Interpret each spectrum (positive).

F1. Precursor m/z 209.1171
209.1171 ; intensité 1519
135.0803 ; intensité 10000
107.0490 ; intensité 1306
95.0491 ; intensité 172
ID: The ion is C12H17O3+. Estimated probability 0.99. Retention time: 2.9 min.

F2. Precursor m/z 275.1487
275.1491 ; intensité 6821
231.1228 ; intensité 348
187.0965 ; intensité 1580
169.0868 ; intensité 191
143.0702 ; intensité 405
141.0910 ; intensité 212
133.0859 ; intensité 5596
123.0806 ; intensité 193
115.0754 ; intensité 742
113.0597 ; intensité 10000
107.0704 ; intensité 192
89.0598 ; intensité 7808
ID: The ion is C13H23O6+. Estimated probability 0.94. Retention time: 2.9 min.

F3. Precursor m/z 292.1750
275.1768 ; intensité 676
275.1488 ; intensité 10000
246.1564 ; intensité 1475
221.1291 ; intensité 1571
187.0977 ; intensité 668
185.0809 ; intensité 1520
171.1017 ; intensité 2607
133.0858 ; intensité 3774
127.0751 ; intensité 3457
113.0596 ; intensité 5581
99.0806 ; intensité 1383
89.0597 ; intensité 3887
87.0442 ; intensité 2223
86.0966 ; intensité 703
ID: The ion is C13H26NO6+. Estimated probability 0.91. Retention time: 2.9 min.
Ranked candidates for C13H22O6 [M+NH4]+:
- 9% O=C1CCCCCC(=O)OCCOCCOCCO1 (in silico)
- 4% 1,4,7,10,13,16-hexaoxacyclononadeca-2,14-diene, C1=COCCOCCOCCOC=COCCCO1
- 87% not listed

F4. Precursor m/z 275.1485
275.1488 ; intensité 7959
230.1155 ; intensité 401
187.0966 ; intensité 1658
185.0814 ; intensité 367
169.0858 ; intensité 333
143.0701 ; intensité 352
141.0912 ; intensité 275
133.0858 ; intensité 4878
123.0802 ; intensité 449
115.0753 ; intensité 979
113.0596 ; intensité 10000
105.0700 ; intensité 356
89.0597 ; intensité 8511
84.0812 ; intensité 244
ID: The ion is C13H23O6+. Estimated probability 0.94. Retention time: 3.0 min.

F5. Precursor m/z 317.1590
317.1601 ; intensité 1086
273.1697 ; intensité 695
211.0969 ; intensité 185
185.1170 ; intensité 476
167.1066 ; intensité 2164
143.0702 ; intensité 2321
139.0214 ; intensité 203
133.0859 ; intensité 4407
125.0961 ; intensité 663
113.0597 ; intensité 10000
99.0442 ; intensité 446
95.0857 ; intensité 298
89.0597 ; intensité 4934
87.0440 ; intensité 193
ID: Peaks explained: 113.0597 C6H9O2+, 89.0597 C4H9O2+. Ion formula probably C15H25O7+. Estimated probability 0.79. Retention time: 3.1 min.

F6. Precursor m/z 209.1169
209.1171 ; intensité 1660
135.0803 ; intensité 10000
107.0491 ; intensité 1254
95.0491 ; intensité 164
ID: Assigned ions: 135.0803 C9H11O+, 107.0491 C7H7O+. The ion is C12H17O3+. Estimated probability 0.99. Retention time: 3.1 min.

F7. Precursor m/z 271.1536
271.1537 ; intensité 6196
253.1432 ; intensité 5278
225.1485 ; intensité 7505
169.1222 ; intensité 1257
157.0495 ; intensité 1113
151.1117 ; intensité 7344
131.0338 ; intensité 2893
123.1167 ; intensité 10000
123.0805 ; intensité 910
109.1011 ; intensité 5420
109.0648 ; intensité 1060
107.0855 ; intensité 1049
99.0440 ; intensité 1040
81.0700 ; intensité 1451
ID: The ion is C14H23O5+. Estimated probability 0.99. Retention time: 3.1 min.

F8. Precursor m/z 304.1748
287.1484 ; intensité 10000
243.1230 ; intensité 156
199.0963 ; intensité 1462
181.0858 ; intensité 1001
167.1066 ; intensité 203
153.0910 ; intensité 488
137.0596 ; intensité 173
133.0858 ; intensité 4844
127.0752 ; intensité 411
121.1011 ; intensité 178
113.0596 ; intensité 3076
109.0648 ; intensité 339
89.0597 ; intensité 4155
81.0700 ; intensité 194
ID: C14H26NO6+; most likely C14H22O6 as [M+NH4]+. No structure assigned. Estimated probability 0.90. Retention time: 3.2 min.

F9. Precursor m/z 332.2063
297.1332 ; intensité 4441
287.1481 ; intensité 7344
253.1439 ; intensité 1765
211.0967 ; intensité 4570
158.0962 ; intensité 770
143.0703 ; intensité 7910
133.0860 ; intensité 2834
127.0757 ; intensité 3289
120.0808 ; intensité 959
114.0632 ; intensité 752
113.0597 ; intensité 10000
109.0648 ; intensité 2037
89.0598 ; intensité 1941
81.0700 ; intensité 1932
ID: Peaks explained: 287.1481 C14H23O6+, 143.0703 C7H11O3+, 133.0860 C6H13O3+, 127.0757 C7H11O2+, 113.0597 C6H9O2+, 109.0648 C7H9O+. C16H30NO6+; most likely C16H26O6 as [M+NH4]+. No structure assigned. Estimated probability 0.92. Retention time: 3.2 min.

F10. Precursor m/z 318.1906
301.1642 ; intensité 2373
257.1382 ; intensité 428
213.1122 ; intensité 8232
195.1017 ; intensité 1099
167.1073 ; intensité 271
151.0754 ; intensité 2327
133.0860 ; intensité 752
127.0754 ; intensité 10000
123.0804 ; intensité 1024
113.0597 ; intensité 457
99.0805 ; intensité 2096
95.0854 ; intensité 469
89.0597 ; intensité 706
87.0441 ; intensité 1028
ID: C15H28NO6+; most likely C15H24O6 as [M+NH4]+. No structure assigned. Estimated probability 0.80. Retention time: 3.5 min.

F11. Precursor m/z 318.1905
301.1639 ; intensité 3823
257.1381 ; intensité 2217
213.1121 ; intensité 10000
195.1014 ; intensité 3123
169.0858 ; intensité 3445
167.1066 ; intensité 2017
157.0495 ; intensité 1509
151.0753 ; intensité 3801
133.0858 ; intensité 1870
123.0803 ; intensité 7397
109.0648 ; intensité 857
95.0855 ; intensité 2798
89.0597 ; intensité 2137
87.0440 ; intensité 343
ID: Assigned ions: 301.1639 C15H25O6+, 213.1121 C11H17O4+, 169.0858 C9H13O3+, 151.0753 C9H11O2+, 123.0803 C8H11O+, 95.0855 C7H11+. C15H28NO6+; most likely C15H24O6 as [M+NH4]+. No structure assigned. Estimated probability 0.86. Retention time: 3.6 min.

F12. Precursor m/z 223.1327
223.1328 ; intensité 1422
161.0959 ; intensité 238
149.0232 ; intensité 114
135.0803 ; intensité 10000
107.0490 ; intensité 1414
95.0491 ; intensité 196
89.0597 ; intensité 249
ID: The ion is C13H19O3+. Estimated probability 1.00. Retention time: 3.7 min.

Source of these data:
Organism: Homo sapiens
Mass spectrometer: Q Exactive
Sample metadata: clinical group: no disease reported; material: tooth powder; method: C18 reverse phase, ESI positive, Q Exactive; extract: methanol-water (1:1)
Study: phase2 1000 teeth
Keywords: Teeth, Stains
